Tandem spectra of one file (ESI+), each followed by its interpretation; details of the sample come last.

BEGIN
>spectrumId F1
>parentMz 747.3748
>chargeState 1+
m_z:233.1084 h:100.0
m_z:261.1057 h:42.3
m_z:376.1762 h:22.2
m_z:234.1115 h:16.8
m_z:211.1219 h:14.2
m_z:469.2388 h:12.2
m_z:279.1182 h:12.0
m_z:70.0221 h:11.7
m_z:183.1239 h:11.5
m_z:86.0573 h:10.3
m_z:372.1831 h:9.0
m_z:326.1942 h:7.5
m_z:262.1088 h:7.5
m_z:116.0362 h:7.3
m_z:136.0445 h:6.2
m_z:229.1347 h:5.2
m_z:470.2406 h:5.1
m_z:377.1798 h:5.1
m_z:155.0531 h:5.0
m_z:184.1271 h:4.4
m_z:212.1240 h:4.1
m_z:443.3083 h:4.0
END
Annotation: Ion C38H46F3N10O3+; neutral C38H45F3N10O3, RDBE 20; structure open. RT 209 s.
Assigned peaks: 183.1239 C8H15N4O+

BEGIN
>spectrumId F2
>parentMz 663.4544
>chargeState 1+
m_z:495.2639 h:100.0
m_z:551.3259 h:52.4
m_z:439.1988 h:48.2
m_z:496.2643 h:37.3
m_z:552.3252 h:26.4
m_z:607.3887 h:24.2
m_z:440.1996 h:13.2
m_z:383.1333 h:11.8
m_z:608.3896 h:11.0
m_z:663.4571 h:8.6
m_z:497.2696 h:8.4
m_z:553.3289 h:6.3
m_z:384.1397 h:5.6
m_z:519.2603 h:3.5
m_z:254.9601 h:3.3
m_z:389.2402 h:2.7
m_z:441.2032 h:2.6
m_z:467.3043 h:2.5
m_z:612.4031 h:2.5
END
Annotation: Neutral formula C42H63O4P ([M+H]+); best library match Tris(2,4-di-tert-butylphenyl)phosphate, SMILES CC(C)(C)c1ccc(OP(=O)(Oc2ccc(C(C)(C)C)cc2C(C)(C)C)Oc2ccc(C(C)(C)C)cc2C(C)(C)C)c(C(C)(C)C)c1. Compound class: Organic acids and derivatives > Organic phosphoric acids and derivatives. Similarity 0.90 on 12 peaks. RT 504 s.
Assigned peaks: 663.4571 C42H64O4P+ precursor; 607.3887 C38H56O4P+; 551.3259 C34H48O4P+; 495.2639 C30H40O4P+

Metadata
Organism: Paenibacillus
MS platform: impact HD
Study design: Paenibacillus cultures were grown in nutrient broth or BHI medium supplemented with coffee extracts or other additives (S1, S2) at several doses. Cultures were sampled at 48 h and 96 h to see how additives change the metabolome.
Medium: Nutrient Broth
Material: bacterial culture extract
Time: 96 h
Study: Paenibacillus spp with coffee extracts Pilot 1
